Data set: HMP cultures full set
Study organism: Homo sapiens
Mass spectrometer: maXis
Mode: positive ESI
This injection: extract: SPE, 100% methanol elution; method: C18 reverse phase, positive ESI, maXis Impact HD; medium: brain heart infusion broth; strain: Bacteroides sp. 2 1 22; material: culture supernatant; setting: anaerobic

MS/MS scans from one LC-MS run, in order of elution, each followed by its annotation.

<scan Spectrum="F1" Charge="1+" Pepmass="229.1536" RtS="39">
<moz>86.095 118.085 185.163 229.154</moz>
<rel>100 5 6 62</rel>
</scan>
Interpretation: C11H21N2O3+; most likely C11H20N2O3 as [M+H]+. No structure assigned. (p = 0.98).
Fragment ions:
- 86.095: C5H12N+
- 118.085: C5H12NO2+
- 185.163: C10H21N2O+ (CO2 lost)
- 229.154: C11H21N2O3+ (precursor)

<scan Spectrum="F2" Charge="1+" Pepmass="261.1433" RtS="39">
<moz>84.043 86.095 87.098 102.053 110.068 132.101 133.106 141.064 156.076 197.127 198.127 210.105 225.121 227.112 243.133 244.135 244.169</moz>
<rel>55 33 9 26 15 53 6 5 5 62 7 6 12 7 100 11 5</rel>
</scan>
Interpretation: C11H21N2O5+; most likely C11H20N2O5 as [M+H]+. No structure assigned. Class: Carboxylic acids and derivatives. (p = 0.94).
Chance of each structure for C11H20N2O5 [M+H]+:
- glutamylisoleucine, CCC(C)C(NC(=O)C(N)CCC(=O)O)C(=O)O, p=0.43
- Glu-Leu, CC(C)CC(NC(=O)C(N)CCC(=O)O)C(=O)O, p=0.03
- gamma-Glu-Ile, CCC(C)C(NC(=O)CCC(N)C(=O)O)C(=O)O, p=0.03
- something else, p=0.51
Fragment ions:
- 84.043: C4H6NO+
- 86.095: C5H12N+
- 132.101: C6H14NO2+
- 141.064: C6H9N2O2+
- 197.127: C10H17N2O2+ (CH2O2 + H2O lost)
- 243.133: C11H19N2O4+ (H2O lost)

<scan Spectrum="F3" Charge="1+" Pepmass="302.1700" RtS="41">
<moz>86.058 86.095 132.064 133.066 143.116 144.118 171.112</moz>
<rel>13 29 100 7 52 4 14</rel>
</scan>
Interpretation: C13H24N3O5+; most likely C13H23N3O5 as [M+H]+. No structure assigned. (p = 0.99).
Chance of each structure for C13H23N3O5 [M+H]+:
- CC(C)CC(NC(=O)CN)C(=O)N1CC(O)CC1C(=O)O, p=0.27
- CCC(C)C(NC(=O)CN)C(=O)N1CC(O)CC1C(=O)O (in silico), p=0.06
- something else, p=0.67
Fragment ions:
- 86.095: C5H12N+
- 132.064: C5H10NO3+
- 143.116: C7H15N2O+
- 171.112: C8H15N2O2+

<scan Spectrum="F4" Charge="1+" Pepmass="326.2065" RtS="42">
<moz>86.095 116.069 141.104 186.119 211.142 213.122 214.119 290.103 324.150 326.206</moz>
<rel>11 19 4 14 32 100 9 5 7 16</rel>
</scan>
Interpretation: C16H28N3O4+; most likely C16H27N3O4 as [M+H]+. No structure assigned. (p = 0.91).
Chance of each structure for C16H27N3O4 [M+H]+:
- Ile-Pro-Pro, CCC(C)C(N)C(=O)N1CCCC1C(=O)N1CCCC1C(=O)O, p=0.39
- Leu-Pro-Pro, CC(C)CC(N)C(=O)N1CCCC1C(=O)N1CCCC1C(=O)O, p=0.36
- something else, p=0.25
Fragment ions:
- 86.095: C5H12N+
- 211.142: C11H19N2O2+
- 213.122: C10H17N2O3+
- 214.119: C9H16N3O3+
- 326.206: C16H28N3O4+ (precursor)

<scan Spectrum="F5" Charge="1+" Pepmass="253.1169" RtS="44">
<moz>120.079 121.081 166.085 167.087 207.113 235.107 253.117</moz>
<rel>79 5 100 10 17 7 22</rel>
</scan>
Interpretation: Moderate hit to Ser-phe, NC(CO)C(=O)NC(Cc1ccccc1)C(=O)O; C12H16N2O4 as [M+H]+. The formula is firmer than the structure.
Fragment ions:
- 166.085: C9H12NO2+ (C3H5NO2 lost)
- 207.113: C11H15N2O2+ (CH2O2 lost)
- 235.107: C12H15N2O3+ (H2O lost)
- 253.117: C12H17N2O4+ (precursor)

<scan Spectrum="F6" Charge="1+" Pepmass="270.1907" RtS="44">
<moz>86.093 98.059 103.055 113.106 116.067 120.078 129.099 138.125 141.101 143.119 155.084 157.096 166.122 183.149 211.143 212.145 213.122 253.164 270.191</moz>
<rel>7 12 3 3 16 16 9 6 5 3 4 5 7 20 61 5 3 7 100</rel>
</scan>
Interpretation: C12H24N5O2+; most likely C12H23N5O2 as [M+H]+. No structure assigned. Class: Carboxylic acids and derivatives. (p = 0.91).
Chance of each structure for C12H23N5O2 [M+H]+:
- cyclo(L-Leu-Arg), CC(C)CC1NC(=O)C(CCCNC(=N)N)NC1=O, p=0.44
- CCC(C)C1NC(=O)C(CCCNC(=N)N)NC1=O (in silico), p=0.07
- something else, p=0.49
Fragment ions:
- 103.055: C8H7+
- 113.106: C6H13N2+
- 141.101: C7H13N2O+
- 166.122: C10H16NO+
- 183.149: C10H19N2O+ (C2H5N3O lost)
- 211.143: C11H19N2O2+ (CH5N3 lost)
- 253.164: C12H21N4O2+ (NH3 lost)
- 270.191: C12H24N5O2+ (precursor)

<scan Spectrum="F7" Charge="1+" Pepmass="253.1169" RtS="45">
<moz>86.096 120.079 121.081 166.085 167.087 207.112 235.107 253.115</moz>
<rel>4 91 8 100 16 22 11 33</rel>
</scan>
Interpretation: C12H16N2O4, [M+H]+: Ser-phe or an isomer (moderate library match). NC(CO)C(=O)NC(Cc1ccccc1)C(=O)O.
Fragment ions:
- 86.096: C5H12N+
- 166.085: C9H12NO2+ (C3H5NO2 lost)
- 207.112: C11H15N2O2+ (CH2O2 lost)
- 235.107: C12H15N2O3+ (H2O lost)
- 253.115: C12H17N2O4+ (precursor)

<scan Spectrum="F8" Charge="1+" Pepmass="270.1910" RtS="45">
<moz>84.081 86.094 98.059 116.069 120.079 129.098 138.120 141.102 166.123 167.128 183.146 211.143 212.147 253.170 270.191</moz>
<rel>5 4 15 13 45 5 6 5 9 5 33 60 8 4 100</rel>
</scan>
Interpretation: C12H24N5O2+; most likely C12H23N5O2 as [M+H]+. No structure assigned. Class: Carboxylic acids and derivatives. (p = 0.92).
Chance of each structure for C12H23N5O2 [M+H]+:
- cyclo(L-Leu-Arg), CC(C)CC1NC(=O)C(CCCNC(=N)N)NC1=O, p=0.44
- CCC(C)C1NC(=O)C(CCCNC(=N)N)NC1=O (in silico), p=0.07
- something else, p=0.49
Fragment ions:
- 84.081: C5H10N+
- 141.102: C7H13N2O+
- 166.123: C10H16NO+
- 167.128: C8H15N4+
- 211.143: C11H19N2O2+ (CH5N3 lost)
- 270.191: C12H24N5O2+ (precursor)

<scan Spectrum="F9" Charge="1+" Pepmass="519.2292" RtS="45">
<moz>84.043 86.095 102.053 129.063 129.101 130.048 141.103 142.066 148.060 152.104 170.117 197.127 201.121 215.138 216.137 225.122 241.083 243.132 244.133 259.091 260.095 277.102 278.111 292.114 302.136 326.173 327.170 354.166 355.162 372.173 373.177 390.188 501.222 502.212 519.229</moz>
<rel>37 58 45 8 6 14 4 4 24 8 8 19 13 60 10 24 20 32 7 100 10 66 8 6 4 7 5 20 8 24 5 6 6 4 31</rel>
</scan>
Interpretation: C21H35N4O11+; most likely C21H34N4O11 as [M+H]+. No structure assigned. (p = 0.97).
Chance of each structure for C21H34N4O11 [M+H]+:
- CC(C)CC(NC(=O)C(N)CCC(=O)O)C(=O)NC(CCC(=O)O)C(=O)NC(CCC(=O)O)C(=O)O (in silico), p=0.15
- something else, p=0.85
Fragment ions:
- 86.095: C5H12N+
- 129.101: C6H13N2O+
- 148.060: C5H10NO4+
- 170.117: C9H16NO2+
- 197.127: C10H17N2O2+
- 215.138: C10H19N2O3+
- 216.137: C14H18NO+
- 225.122: C11H17N2O3+
- 241.083: C13H11N3O2+•
- 243.132: C11H19N2O4+
- 259.091: C10H15N2O6+
- 277.102: C10H17N2O7+
- 278.111: C13H16N3O4+
- 292.114: C10H18N3O7+
- 326.173: C20H24NO3+
- 327.170: C19H23N2O3+
- 354.166: C16H24N3O6+
- 390.188: C16H28N3O8+
- 519.229: C21H35N4O11+ (precursor)

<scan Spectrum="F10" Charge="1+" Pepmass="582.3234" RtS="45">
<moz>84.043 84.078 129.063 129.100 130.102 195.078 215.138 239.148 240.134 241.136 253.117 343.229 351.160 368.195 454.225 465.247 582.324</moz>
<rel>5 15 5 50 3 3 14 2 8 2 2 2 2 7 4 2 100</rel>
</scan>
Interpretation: C26H44N7O8+; most likely C26H43N7O8 as [M+H]+. No structure assigned. (p = 0.97).
Fragment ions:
- 215.138: C10H19N2O3+
- 240.134: C11H18N3O3+
- 253.117: C12H17N2O4+
- 343.229: C11H31N6O6+
- 351.160: C11H23N6O7+
- 454.225: C20H32N5O7+
- 582.324: C26H44N7O8+ (precursor)

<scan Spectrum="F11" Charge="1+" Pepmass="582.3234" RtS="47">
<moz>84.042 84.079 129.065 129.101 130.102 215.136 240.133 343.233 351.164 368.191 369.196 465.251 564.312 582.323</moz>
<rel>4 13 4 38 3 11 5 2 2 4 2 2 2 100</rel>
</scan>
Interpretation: C26H44N7O8+; most likely C26H43N7O8 as [M+H]+. No structure assigned. Class: Polypeptides. (p = 0.98).
Fragment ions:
- 84.079: C5H10N+
- 129.065: C5H9N2O2+
- 129.101: C6H13N2O+
- 240.133: C11H18N3O3+
- 343.233: C16H31N4O4+
- 368.191: C16H26N5O5+
- 564.312: C26H42N7O7+ (H2O lost)
- 582.323: C26H44N7O8+ (precursor)

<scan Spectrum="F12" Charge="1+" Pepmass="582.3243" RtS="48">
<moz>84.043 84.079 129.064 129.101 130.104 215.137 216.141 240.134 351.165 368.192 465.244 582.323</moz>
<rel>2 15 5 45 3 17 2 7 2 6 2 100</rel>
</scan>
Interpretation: C26H44N7O8+; most likely C26H43N7O8 as [M+H]+. No structure assigned. Class: Polypeptides. (p = 0.98).
Fragment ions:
- 84.079: C5H10N+
- 240.134: C11H18N3O3+
- 351.165: C16H23N4O5+
- 368.192: C16H26N5O5+
- 582.323: C26H44N7O8+ (precursor)

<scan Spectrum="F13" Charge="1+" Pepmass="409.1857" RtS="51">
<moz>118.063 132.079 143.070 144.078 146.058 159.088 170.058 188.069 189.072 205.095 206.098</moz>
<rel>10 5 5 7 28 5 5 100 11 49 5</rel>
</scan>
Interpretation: Ion formula C22H25N4O4+; adduct and structure open. Class: Indoles and derivatives. (p = 0.99).
Chance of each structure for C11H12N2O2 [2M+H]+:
- Tryptophan, NC(Cc1c[nH]c2ccccc12)C(=O)O, p=0.30
- something else, p=0.70
Fragment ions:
- 132.079: C9H10N+
- 143.070: C7H11O3+
- 205.095: C11H13N2O2+

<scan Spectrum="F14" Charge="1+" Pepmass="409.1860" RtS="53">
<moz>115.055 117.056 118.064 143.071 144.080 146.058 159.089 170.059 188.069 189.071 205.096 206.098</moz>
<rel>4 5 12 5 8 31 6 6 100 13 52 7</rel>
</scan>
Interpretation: Ion formula C22H25N4O4+; adduct and structure open. (p = 0.99).
Fragment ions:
- 115.055: C9H7+
- 117.056: C5H9O3+
- 118.064: C8H8N+
- 144.080: C10H10N+
- 146.058: C7H6N4+•
- 170.059: C11H8NO+
- 205.096: C11H13N2O2+

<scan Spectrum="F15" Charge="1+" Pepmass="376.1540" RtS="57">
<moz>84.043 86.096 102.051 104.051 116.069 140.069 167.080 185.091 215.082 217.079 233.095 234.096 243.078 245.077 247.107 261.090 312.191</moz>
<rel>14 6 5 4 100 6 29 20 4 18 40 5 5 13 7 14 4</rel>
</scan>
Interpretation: C15H26N3O6S+; most likely C15H25N3O6S as [M+H]+. No structure assigned. (p = 0.97).
Chance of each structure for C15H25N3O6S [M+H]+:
- Glu-Met-Pro, CSCCC(NC(=O)C(N)CCC(=O)O)C(=O)N1CCCC1C(=O)O, p=0.48
- something else, p=0.52
Fragment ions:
- 84.043: C4H6NO+
- 86.096: C5H12N+
- 116.069: C5H10NO2+
- 140.069: C7H10NO2+
- 167.080: C8H11N2O2+
- 185.091: C8H13N2O3+
- 215.082: C12H11N2O2+
- 217.079: C12H13N2S+
- 233.095: C9H17N2O3S+
- 243.078: C10H15N2O3S+
- 245.077: C9H13N2O6+
- 247.107: C13H15N2O3+
- 261.090: C10H17N2O4S+
- 312.191: C15H26N3O4+ (O2S lost)

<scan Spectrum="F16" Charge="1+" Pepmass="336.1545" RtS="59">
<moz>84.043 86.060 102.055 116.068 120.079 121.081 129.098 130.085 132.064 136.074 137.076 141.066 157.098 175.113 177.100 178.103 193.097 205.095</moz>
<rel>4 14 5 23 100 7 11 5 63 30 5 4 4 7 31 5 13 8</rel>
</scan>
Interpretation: C16H22N3O5+; most likely C16H21N3O5 as [M+H]+. No structure assigned. (p = 0.94).
Chance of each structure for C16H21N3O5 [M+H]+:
- NC(Cc1ccccc1)C(=O)NCC(=O)N1CC(O)CC1C(=O)O (in silico), p=0.15
- NCC(=O)NC(Cc1ccccc1)C(=O)N1CC(O)CC1C(=O)O (in silico), p=0.03
- something else, p=0.82
Fragment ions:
- 84.043: C4H6NO+
- 86.060: C4H8NO+
- 102.055: C4H8NO2+
- 130.085: C6H12NO2+
- 132.064: C5H10NO3+
- 141.066: C6H9N2O2+
- 193.097: C10H13N2O2+

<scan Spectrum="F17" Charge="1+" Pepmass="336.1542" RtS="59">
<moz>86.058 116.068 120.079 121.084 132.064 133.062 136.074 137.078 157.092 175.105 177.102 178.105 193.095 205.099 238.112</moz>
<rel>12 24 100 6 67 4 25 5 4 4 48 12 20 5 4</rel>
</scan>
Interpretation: C16H22N3O5+; most likely C16H21N3O5 as [M+H]+. No structure assigned. (p = 0.95).
Chance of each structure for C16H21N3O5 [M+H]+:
- NC(Cc1ccccc1)C(=O)NCC(=O)N1CC(O)CC1C(=O)O (in silico), p=0.15
- NCC(=O)NC(Cc1ccccc1)C(=O)N1CC(O)CC1C(=O)O (in silico), p=0.03
- something else, p=0.82
Fragment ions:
- 132.064: C5H10NO3+
- 177.102: C10H13N2O+
- 193.095: C10H13N2O2+

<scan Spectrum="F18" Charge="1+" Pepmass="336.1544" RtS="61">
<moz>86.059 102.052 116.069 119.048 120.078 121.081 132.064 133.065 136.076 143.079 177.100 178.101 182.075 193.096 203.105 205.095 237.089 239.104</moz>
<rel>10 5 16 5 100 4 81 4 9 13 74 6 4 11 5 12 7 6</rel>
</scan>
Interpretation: C16H22N3O5+; most likely C16H21N3O5 as [M+H]+. No structure assigned. (p = 0.95).
Chance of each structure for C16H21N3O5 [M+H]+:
- NC(Cc1ccccc1)C(=O)NCC(=O)N1CC(O)CC1C(=O)O (in silico), p=0.15
- NCC(=O)NC(Cc1ccccc1)C(=O)N1CC(O)CC1C(=O)O (in silico), p=0.03
- something else, p=0.82
Fragment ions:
- 116.069: C5H10NO2+
- 119.048: C8H7O+
- 132.064: C5H10NO3+
- 136.076: C8H10NO+
- 182.075: C4H12N3O5+
- 193.096: C10H13N2O2+
